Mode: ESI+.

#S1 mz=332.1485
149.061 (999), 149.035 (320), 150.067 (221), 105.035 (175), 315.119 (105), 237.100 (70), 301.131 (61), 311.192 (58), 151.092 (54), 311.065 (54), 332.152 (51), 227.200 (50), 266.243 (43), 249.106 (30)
The ion is C18H22NO5+. Observed at 116 s.
Peak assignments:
332.152: C18H22NO5+ (precursor)
149.061: C9H9O2+
105.035: C7H5O+
Chance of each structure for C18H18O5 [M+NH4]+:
0.30 Diethylene glycol dibenzoate, O=C(OCCOCCOC(=O)c1ccccc1)c1ccccc1
0.70 none of these

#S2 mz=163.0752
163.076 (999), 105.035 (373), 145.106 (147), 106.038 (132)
The ion is C10H11O2+. Observed at 219 s.
Peak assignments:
163.076: C10H11O2+ (precursor)
105.035: C7H5O+ loss of C3H6O
Chance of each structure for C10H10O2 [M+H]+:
0.09 Benzoylacetone, CC(=O)CC(=O)c1ccccc1
0.06 3-methoxy-1-phenylprop-2-en-1-one, COC=CC(=O)c1ccccc1
0.03 Allyl benzoate, C=CCOC(=O)c1ccccc1
0.82 none of these

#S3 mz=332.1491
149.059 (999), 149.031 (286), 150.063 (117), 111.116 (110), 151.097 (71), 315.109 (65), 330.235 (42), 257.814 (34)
The ion is C18H22NO5+. Observed at 385 s.
Peak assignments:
151.097: C6H15O4+
149.059: C9H9O2+
111.116: C8H15+
Chance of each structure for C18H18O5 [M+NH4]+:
0.30 Diethylene glycol dibenzoate, O=C(OCCOCCOC(=O)c1ccccc1)c1ccccc1
0.70 none of these

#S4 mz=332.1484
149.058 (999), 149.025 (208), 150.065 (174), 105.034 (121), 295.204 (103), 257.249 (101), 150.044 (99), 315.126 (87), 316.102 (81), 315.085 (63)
The ion is C18H22NO5+. Class: Benzene and substituted derivatives. Observed at 387 s.
Peak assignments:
315.126: C18H19O5+ loss of NH3
149.058: C9H9O2+
105.034: C7H5O+

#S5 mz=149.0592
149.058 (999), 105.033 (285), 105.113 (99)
The ion is C9H9O2+. May be an in-source fragment. Observed at 485 s.
Peak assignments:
149.058: C9H9O2+ (precursor)
105.033: C7H5O+ loss of C2H4O

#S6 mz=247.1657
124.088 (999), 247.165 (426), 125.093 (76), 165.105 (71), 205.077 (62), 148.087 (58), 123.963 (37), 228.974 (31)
The ion is C12H19N6+. Observed at 497 s.
Peak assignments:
247.165: C12H19N6+ (precursor)
148.087: C8H10N3+ loss of C4H9N3
124.088: C6H10N3+

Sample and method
Mass spectrometer: maXis
Run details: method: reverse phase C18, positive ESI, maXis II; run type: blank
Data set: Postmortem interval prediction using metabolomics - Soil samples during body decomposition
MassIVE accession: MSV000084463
